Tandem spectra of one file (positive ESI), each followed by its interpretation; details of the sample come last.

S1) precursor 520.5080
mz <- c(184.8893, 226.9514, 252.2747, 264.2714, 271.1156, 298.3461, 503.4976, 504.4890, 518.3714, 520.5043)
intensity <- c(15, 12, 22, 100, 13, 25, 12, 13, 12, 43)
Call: ceramide; Cer 18:1;O2/16:0; C34H67NO3; [M+H-H2O]+. Double-bond positions are not determined. Elutes at 534 s.
Peak formulas, by exact mass: m/z 264.2714 C18H34N+; m/z 298.3461 C20H44N+

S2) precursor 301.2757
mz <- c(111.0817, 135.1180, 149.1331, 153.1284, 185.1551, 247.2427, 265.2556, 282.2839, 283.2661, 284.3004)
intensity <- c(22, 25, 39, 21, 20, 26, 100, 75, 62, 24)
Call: Ion formula C18H37O3+; adduct and structure open. Class: Fatty Acyls. Elutes at 379 s.
Peak formulas, by exact mass: m/z 111.0817 C7H11O+; m/z 135.1180 C10H15+; m/z 149.1331 C11H17+; m/z 153.1284 C10H17O+; m/z 185.1551 C11H21O2+; m/z 247.2427 C18H31+ (loss of 3 H2O); m/z 265.2556 C18H33O+ (loss of 2 H2O); m/z 283.2661 C18H35O2+ (loss of H2O)
Ranked candidates for C18H36O3 [M+H]+: 10(S)-Hydroxyoctadecanoic acid, CCCCCCCCC(O)CCCCCCCCC(=O)O 0.08; 9-hydroxy-octadecanoate, CCCCCCCCCC(O)CCCCCCCC(=O)O 0.06; 7-hydroxyoctadecanoic acid, CCCCCCCCCCCC(O)CCCCCC(=O)O 0.05; 13-hydroxy-octadecanoate, CCCCCC(O)CCCCCCCCCCCC(=O)O 0.04; not listed 0.77

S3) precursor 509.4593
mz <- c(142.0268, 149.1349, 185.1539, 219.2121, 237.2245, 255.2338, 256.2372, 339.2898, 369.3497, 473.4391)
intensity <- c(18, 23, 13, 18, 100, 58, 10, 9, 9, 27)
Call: Ion formula C32H61O4+; adduct and structure open. Elutes at 418 s.
Peak formulas, by exact mass: m/z 185.1539 C11H21O2+; m/z 219.2121 C16H27+; m/z 237.2245 C16H29O+; m/z 255.2338 C16H31O2+; m/z 339.2898 C21H39O3+; m/z 473.4391 C32H57O2+ (loss of 2 H2O)

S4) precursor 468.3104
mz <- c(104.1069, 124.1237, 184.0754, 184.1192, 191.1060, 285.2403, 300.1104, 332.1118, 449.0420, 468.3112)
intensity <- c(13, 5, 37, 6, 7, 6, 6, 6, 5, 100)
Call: Level 3: LPC 14:0 | C22H46NO7P | [M+H]+. Elutes at 326 s.
Peak formulas, by exact mass: m/z 104.1069 C5H14NO+; m/z 191.1060 C12H15O2+; m/z 468.3112 C22H47NO7P+ (precursor)

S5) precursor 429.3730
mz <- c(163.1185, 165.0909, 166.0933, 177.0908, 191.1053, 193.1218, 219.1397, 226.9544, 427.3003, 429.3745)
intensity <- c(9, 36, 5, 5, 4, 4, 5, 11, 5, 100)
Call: Ion formula C29H49O2+; adduct and structure open. Elutes at 544 s.
Peak formulas, by exact mass: m/z 165.0909 C10H13O2+; m/z 177.0908 C11H13O2+; m/z 193.1218 C12H17O2+; m/z 219.1397 C14H19O2+; m/z 429.3745 C29H49O2+ (precursor)

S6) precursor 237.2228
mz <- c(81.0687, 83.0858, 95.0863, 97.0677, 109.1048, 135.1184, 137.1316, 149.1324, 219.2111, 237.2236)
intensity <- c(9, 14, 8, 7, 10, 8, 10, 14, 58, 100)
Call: Ion formula C16H29O+; adduct and structure open. Elutes at 339 s.
Peak formulas, by exact mass: m/z 81.0687 C6H9+; m/z 83.0858 C6H11+; m/z 95.0863 C7H11+; m/z 135.1184 C10H15+; m/z 137.1316 C10H17+; m/z 149.1324 C11H17+ (loss of C5H12O); m/z 219.2111 C16H27+ (loss of H2O); m/z 237.2236 C16H29O+ (precursor)

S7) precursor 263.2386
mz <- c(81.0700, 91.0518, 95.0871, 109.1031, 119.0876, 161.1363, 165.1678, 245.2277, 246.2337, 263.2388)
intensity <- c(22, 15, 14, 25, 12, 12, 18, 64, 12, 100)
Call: Ion formula C18H31O+; adduct and structure open. Elutes at 357 s.
Peak formulas, by exact mass: m/z 81.0700 C6H9+; m/z 95.0871 C7H11+; m/z 109.1031 C8H13+; m/z 119.0876 C9H11+; m/z 245.2277 C18H29+ (loss of H2O); m/z 263.2388 C18H31O+ (precursor)

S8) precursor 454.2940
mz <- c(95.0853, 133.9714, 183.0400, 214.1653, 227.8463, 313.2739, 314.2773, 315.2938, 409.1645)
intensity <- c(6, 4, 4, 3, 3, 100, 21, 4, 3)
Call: lysophosphatidylethanolamine; LPE 16:0; C21H44NO7P; [M+H]+. Elutes at 344 s.
Peak formulas, by exact mass: m/z 95.0853 C7H11+; m/z 313.2739 C19H37O3+; m/z 315.2938 C19H39O3+

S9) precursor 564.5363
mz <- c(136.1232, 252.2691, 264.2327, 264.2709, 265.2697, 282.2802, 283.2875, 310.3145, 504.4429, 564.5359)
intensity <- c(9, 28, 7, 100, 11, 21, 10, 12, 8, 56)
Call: ceramide; Cer 18:1;O2/18:1; C36H69NO3; [M+H]+. Elutes at 521 s.
Peak formulas, by exact mass: m/z 252.2691 C17H34N+; m/z 264.2327 C17H30NO+; m/z 264.2709 C18H34N+; m/z 282.2802 C18H36NO+; m/z 310.3145 C20H40NO+; m/z 564.5359 C36H70NO3+ (precursor)

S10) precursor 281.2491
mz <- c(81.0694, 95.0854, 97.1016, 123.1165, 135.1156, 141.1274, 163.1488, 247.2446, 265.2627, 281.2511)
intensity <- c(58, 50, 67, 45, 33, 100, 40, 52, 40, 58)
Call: Ion formula C18H33O2+; adduct and structure open. Elutes at 388 s.
Peak formulas, by exact mass: m/z 81.0694 C6H9+; m/z 95.0854 C7H11+; m/z 97.1016 C7H13+; m/z 123.1165 C9H15+; m/z 141.1274 C9H17O+; m/z 163.1488 C12H19+; m/z 281.2511 C18H33O2+ (precursor)

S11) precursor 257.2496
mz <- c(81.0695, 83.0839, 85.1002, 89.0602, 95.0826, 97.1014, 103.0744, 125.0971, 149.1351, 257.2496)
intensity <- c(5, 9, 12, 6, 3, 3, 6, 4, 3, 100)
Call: Ion formula C16H33O2+; adduct and structure open. Elutes at 446 s.
Peak formulas, by exact mass: m/z 81.0695 C6H9+; m/z 85.1002 C6H13+; m/z 97.1014 C7H13+; m/z 103.0744 C5H11O2+; m/z 125.0971 C8H13O+; m/z 257.2496 C16H33O2+ (precursor)
Ranked candidates for C16H32O2 [M+H]+: Methyl pentadecanoate, CCCCCCCCCCCCCCC(=O)OC 0.25; Tetradecyl acetate, CCCCCCCCCCCCCCOC(C)=O 0.03; not listed 0.72

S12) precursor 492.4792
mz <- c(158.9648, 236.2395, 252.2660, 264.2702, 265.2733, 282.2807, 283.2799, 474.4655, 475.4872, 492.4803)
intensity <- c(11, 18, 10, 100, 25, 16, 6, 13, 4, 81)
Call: Ion formula C32H62NO2+; adduct and structure open. Class: Sphingolipids. Elutes at 550 s.
Peak formulas, by exact mass: m/z 236.2395 C16H30N+; m/z 264.2702 C18H34N+; m/z 282.2807 C18H36NO+; m/z 474.4655 C32H60NO+ (loss of H2O); m/z 492.4803 C32H62NO2+ (precursor)

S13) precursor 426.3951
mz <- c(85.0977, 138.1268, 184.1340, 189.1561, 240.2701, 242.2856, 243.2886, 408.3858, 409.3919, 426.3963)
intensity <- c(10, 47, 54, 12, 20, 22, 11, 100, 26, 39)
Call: C26H52NO3+; most likely C26H51NO3 as [M+H]+. No structure assigned. Class: Fatty Acyls. Elutes at 462 s.
Peak formulas, by exact mass: m/z 138.1268 C9H16N+; m/z 184.1340 C10H18NO2+; m/z 240.2701 C16H34N+; m/z 242.2856 C16H36N+; m/z 408.3858 C26H50NO2+ (loss of H2O); m/z 426.3963 C26H52NO3+ (precursor)
Ranked candidates for C26H51NO3 [M+H]+: CCCCCCCCCCCCCCCCNC(=O)CCCCCCCCC(=O)O (in silico) 0.18; not listed 0.82

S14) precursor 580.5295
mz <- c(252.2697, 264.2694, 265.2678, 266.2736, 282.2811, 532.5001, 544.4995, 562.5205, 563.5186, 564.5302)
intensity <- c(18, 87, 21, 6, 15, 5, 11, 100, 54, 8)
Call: C36H70NO4+; most likely C36H69NO4 as [M+H]+. No structure assigned. Class: Sphingolipids. Elutes at 525 s.
Peak formulas, by exact mass: m/z 252.2697 C17H34N+; m/z 264.2694 C18H34N+; m/z 282.2811 C18H36NO+; m/z 562.5205 C36H68NO3+ (loss of H2O)

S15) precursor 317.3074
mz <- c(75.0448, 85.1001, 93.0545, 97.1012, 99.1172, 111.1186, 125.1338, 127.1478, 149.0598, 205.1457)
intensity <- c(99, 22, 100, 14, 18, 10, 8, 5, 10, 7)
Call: Lipid MG O-16:0 (C19H40O3, [M+H]+); chains and positions are not fixed. Elutes at 444 s.
Peak formulas, by exact mass: m/z 75.0448 C3H7O2+; m/z 85.1001 C6H13+; m/z 93.0545 C3H9O3+; m/z 97.1012 C7H13+; m/z 99.1172 C7H15+; m/z 111.1186 C8H15+; m/z 125.1338 C9H17+; m/z 127.1478 C9H19+

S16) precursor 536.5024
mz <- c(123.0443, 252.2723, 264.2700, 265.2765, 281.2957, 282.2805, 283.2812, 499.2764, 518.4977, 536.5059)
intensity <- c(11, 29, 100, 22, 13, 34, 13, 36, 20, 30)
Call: ceramide; Cer 18:1;O2/16:1; C34H65NO3; [M+H]+. Elutes at 522 s.
Peak formulas, by exact mass: m/z 123.0443 C7H7O2+; m/z 264.2700 C18H34N+; m/z 282.2805 C18H36NO+; m/z 518.4977 C34H64NO2+ (loss of H2O); m/z 536.5059 C34H66NO3+ (precursor)

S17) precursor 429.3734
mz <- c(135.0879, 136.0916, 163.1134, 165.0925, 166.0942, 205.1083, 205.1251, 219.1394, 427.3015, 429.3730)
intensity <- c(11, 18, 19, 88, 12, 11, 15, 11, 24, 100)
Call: Ion formula C29H49O2+; adduct and structure open. Elutes at 570 s.
Peak formulas, by exact mass: m/z 163.1134 C11H15O+; m/z 165.0925 C10H13O2+; m/z 205.1251 C13H17O2+; m/z 219.1394 C14H19O2+; m/z 429.3730 C29H49O2+ (precursor)

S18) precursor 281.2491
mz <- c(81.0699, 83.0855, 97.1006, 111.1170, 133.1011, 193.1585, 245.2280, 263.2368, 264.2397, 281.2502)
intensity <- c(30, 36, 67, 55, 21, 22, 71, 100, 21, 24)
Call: C18H33O2+; most likely C18H32O2 as [M+H]+. No structure assigned. Class: Fatty Acyls. Elutes at 358 s.
Peak formulas, by exact mass: m/z 81.0699 C6H9+; m/z 83.0855 C6H11+; m/z 97.1006 C7H13+; m/z 111.1170 C8H15+; m/z 133.1011 C10H13+; m/z 193.1585 C13H21O+ (loss of C5H12O); m/z 245.2280 C18H29+ (loss of 2 H2O); m/z 263.2368 C18H31O+ (loss of H2O); m/z 281.2502 C18H33O2+ (precursor)

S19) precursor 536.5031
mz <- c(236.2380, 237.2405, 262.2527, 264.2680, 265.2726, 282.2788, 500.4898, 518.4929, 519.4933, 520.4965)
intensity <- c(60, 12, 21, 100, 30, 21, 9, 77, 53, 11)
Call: Level 3: Cer 34:2;O2 | C34H65NO3 | [M+H]+. Sum composition; the individual chains are not resolved. Elutes at 554 s.
Peak formulas, by exact mass: m/z 236.2380 C16H30N+; m/z 262.2527 C18H32N+; m/z 264.2680 C18H34N+; m/z 282.2788 C18H36NO+; m/z 500.4898 C34H62NO+ (loss of 2 H2O); m/z 518.4929 C34H64NO2+ (loss of H2O)

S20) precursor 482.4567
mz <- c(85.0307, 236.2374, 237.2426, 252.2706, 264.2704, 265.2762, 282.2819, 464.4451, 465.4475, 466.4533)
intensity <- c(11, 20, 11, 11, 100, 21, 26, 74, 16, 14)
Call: Cer 18:1;O2/12:0, C30H59NO3, [M+H]+; ceramide by its class-specific fragments. Elutes at 518 s.
Peak formulas, by exact mass: m/z 236.2374 C16H30N+; m/z 252.2706 C17H34N+; m/z 264.2704 C18H34N+; m/z 282.2819 C18H36NO+; m/z 464.4451 C30H58NO2+ (loss of H2O)

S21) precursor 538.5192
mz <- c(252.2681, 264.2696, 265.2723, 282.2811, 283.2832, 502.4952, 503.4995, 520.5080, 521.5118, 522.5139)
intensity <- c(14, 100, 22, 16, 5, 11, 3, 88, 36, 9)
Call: Cer 18:1;O2/16:0, C34H67NO3, [M+H]+; ceramide by its class-specific fragments. Elutes at 583 s.
Peak formulas, by exact mass: m/z 252.2681 C17H34N+; m/z 264.2696 C18H34N+; m/z 282.2811 C18H36NO+; m/z 520.5080 C34H66NO2+ (loss of H2O)

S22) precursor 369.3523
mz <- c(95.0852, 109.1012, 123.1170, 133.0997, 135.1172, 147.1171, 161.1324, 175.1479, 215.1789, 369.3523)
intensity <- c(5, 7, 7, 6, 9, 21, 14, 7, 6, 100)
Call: Ion formula C27H45+; adduct and structure open. Class: Steroids and steroid derivatives. Elutes at 569 s.
Peak formulas, by exact mass: m/z 95.0852 C7H11+; m/z 109.1012 C8H13+; m/z 123.1170 C9H15+; m/z 135.1172 C10H15+; m/z 147.1171 C11H15+; m/z 161.1324 C12H17+; m/z 175.1479 C13H19+; m/z 215.1789 C16H23+; m/z 369.3523 C27H45+ (precursor)

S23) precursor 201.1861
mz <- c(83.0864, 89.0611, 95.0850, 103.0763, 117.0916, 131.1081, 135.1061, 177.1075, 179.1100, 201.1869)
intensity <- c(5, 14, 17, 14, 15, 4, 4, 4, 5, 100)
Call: Ion formula C12H25O2+; adduct and structure open. Elutes at 365 s.
Peak formulas, by exact mass: m/z 83.0864 C6H11+; m/z 95.0850 C7H11+; m/z 103.0763 C5H11O2+ (loss of C7H14); m/z 117.0916 C6H13O2+ (loss of C6H12); m/z 131.1081 C7H15O2+ (loss of C5H10); m/z 201.1869 C12H25O2+ (precursor)
Ranked candidates for C12H24O2 [M+H]+: Dodecanoic acid, CCCCCCCCCCCC(=O)O 0.26; Methyl undecanoate, CCCCCCCCCCC(=O)OC 0.10; not listed 0.64

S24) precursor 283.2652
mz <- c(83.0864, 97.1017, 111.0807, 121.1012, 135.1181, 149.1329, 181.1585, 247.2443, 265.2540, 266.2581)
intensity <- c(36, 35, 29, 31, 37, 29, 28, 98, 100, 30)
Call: Ion formula C18H35O2+; adduct and structure open. Elutes at 453 s.
Peak formulas, by exact mass: m/z 83.0864 C6H11+; m/z 97.1017 C7H13+; m/z 111.0807 C7H11O+; m/z 121.1012 C9H13+; m/z 135.1181 C10H15+; m/z 149.1329 C11H17+; m/z 181.1585 C12H21O+; m/z 247.2443 C18H31+ (loss of 2 H2O); m/z 265.2540 C18H33O+ (loss of H2O)

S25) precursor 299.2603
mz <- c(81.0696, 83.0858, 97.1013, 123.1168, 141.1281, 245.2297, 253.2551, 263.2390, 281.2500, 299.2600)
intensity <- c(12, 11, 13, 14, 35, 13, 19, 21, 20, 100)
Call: Ion formula C18H35O3+; adduct and structure open. Elutes at 388 s.
Peak formulas, by exact mass: m/z 81.0696 C6H9+; m/z 83.0858 C6H11+; m/z 97.1013 C7H13+; m/z 123.1168 C9H15+; m/z 141.1281 C9H17O+; m/z 245.2297 C18H29+ (loss of 3 H2O); m/z 253.2551 C17H33O+ (loss of CH2O2); m/z 263.2390 C18H31O+ (loss of 2 H2O); m/z 281.2500 C18H33O2+ (loss of H2O); m/z 299.2600 C18H35O3+ (precursor)

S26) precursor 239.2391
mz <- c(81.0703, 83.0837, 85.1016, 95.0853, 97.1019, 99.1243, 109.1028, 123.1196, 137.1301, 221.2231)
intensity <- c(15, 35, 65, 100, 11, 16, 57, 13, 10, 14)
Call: Ion formula C16H31O+; adduct and structure open. Elutes at 447 s.
Peak formulas, by exact mass: m/z 81.0703 C6H9+; m/z 85.1016 C6H13+; m/z 95.0853 C7H11+; m/z 97.1019 C7H13+; m/z 109.1028 C8H13+

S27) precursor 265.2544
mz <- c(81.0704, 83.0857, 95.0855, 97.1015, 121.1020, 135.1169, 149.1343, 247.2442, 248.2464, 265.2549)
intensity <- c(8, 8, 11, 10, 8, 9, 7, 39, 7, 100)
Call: Ion formula C18H33O+; adduct and structure open. Class: Fatty Acyls. Elutes at 380 s.
Peak formulas, by exact mass: m/z 81.0704 C6H9+; m/z 83.0857 C6H11+; m/z 95.0855 C7H11+; m/z 97.1015 C7H13+; m/z 121.1020 C9H13+; m/z 135.1169 C10H15+; m/z 149.1343 C11H17+; m/z 247.2442 C18H31+ (loss of H2O); m/z 265.2549 C18H33O+ (precursor)

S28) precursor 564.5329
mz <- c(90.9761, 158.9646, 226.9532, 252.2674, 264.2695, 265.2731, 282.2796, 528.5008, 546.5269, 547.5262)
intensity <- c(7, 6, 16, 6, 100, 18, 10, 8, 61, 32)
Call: C36H70NO3+; most likely C36H69NO3 as [M+H]+. No structure assigned. Class: Sphingolipids. Elutes at 589 s.
Peak formulas, by exact mass: m/z 252.2674 C17H34N+; m/z 264.2695 C18H34N+; m/z 282.2796 C18H36NO+; m/z 546.5269 C36H68NO2+ (loss of H2O)

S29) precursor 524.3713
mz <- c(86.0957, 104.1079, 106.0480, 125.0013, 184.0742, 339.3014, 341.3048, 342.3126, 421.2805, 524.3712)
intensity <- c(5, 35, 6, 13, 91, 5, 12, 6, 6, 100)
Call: lysophosphatidylcholine; LPC 18:0; C26H54NO7P; [M+H]+. Elutes at 421 s.
Peak formulas, by exact mass: m/z 86.0957 C5H12N+; m/z 104.1079 C5H14NO+; m/z 125.0013 C2H6O4P+; m/z 184.0742 C5H15NO4P+; m/z 341.3048 C21H41O3+; m/z 524.3712 C26H55NO7P+ (precursor)

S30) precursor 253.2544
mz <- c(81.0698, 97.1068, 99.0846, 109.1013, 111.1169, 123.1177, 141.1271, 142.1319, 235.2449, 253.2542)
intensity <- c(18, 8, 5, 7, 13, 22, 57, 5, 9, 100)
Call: Ion formula C17H33O+; adduct and structure open. Elutes at 389 s.
Peak formulas, by exact mass: m/z 81.0698 C6H9+; m/z 109.1013 C8H13+; m/z 111.1169 C8H15+; m/z 123.1177 C9H15+; m/z 141.1271 C9H17O+; m/z 235.2449 C17H31+ (loss of H2O); m/z 253.2542 C17H33O+ (precursor)

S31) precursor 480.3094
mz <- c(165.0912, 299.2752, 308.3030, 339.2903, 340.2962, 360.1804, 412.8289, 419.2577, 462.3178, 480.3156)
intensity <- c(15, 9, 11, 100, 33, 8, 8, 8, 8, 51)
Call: [M+H]+ of LPE 18:1, C23H46NO7P (rule-based lipid annotation). Elutes at 361 s.
Peak formulas, by exact mass: m/z 165.0912 C10H13O2+; m/z 299.2752 C22H35+; m/z 339.2903 C21H39O3+; m/z 419.2577 C21H40O6P+ (loss of C2H7NO); m/z 480.3156 C23H47NO7P+ (precursor)

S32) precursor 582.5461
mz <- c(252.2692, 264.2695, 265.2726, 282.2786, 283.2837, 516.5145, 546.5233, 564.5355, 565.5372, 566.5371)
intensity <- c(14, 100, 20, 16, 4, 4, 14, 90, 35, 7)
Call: C36H72NO4+; most likely C36H71NO4 as [M+H]+. No structure assigned. Elutes at 521 s.
Peak formulas, by exact mass: m/z 252.2692 C17H34N+; m/z 264.2695 C18H34N+; m/z 282.2786 C18H36NO+; m/z 546.5233 C36H68NO2+ (loss of 2 H2O); m/z 564.5355 C36H70NO3+ (loss of H2O)

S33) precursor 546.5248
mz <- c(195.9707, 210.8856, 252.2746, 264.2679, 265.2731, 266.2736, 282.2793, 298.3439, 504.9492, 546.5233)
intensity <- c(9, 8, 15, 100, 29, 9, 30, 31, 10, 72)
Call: Ion formula C36H68NO2+; adduct and structure open. Class: Sphingolipids. Elutes at 588 s.
Peak formulas, by exact mass: m/z 264.2679 C18H34N+; m/z 282.2793 C18H36NO+; m/z 546.5233 C36H68NO2+ (precursor)

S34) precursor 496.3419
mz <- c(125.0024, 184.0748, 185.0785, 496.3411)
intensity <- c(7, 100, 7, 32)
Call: Ion formula C24H51NO7P+; adduct and structure open. Elutes at 356 s.

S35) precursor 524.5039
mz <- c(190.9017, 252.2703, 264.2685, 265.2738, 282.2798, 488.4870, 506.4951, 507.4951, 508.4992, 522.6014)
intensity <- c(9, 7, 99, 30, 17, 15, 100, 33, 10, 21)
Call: Cer 18:1;O2/15:0, C33H65NO3, [M+H]+; ceramide by its class-specific fragments. Elutes at 563 s.
Peak formulas, by exact mass: m/z 252.2703 C17H34N+; m/z 264.2685 C18H34N+; m/z 282.2798 C18H36NO+; m/z 488.4870 C33H62NO+ (loss of 2 H2O); m/z 506.4951 C33H64NO2+ (loss of H2O)

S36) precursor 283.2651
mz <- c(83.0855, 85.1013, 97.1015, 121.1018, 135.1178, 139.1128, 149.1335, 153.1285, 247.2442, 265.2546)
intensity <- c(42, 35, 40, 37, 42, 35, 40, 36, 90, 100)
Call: Ion formula C18H35O2+; adduct and structure open. Elutes at 379 s.
Peak formulas, by exact mass: m/z 83.0855 C6H11+; m/z 85.1013 C6H13+; m/z 97.1015 C7H13+; m/z 121.1018 C9H13+; m/z 135.1178 C10H15+; m/z 139.1128 C9H15O+; m/z 149.1335 C11H17+; m/z 153.1285 C10H17O+; m/z 247.2442 C18H31+ (loss of 2 H2O); m/z 265.2546 C18H33O+ (loss of H2O)

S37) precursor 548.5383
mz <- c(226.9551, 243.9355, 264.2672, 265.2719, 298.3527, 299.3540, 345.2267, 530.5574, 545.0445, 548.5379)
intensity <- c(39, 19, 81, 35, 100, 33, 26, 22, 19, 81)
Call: Fragments are those of a ceramide. Mass fits Cer 18:1;O2/18:0, C36H71NO3, as [M+H-H2O]+. Double-bond positions are not determined. Elutes at 626 s.

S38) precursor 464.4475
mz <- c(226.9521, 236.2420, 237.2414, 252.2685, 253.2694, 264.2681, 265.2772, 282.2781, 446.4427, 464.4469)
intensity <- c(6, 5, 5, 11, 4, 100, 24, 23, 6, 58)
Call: Ion formula C30H58NO2+; adduct and structure open. Class: Sphingolipids. Elutes at 520 s.
Peak formulas, by exact mass: m/z 252.2685 C17H34N+; m/z 264.2681 C18H34N+; m/z 282.2781 C18H36NO+; m/z 464.4469 C30H58NO2+ (precursor)

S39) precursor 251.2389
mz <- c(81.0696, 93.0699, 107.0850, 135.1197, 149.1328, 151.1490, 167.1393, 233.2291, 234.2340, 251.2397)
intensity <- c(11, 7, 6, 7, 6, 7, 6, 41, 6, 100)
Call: Ion formula C17H31O+; adduct and structure open. Elutes at 360 s.
Peak formulas, by exact mass: m/z 81.0696 C6H9+; m/z 93.0699 C7H9+; m/z 107.0850 C8H11+; m/z 149.1328 C11H17+; m/z 151.1490 C11H19+; m/z 233.2291 C17H29+ (loss of H2O); m/z 251.2397 C17H31O+ (precursor)

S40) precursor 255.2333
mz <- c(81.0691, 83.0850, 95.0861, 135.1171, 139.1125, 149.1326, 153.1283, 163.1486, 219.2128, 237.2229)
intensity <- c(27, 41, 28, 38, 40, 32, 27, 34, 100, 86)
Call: Ion formula C16H31O2+; adduct and structure open. Elutes at 338 s.
Peak formulas, by exact mass: m/z 81.0691 C6H9+; m/z 83.0850 C6H11+; m/z 95.0861 C7H11+; m/z 135.1171 C10H15+; m/z 139.1125 C9H15O+; m/z 153.1283 C10H17O+; m/z 219.2128 C16H27+ (loss of 2 H2O); m/z 237.2229 C16H29O+ (loss of H2O)

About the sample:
Sample origin: Homo sapiens
Acquired on: impact
Run details: clinical group: healthy; time: day 12; method: C18 reverse phase, ESI positive, Maxis Impact HD; material: feces; extract: ethanol-water (9:1)
Title: Malawi Legume Study
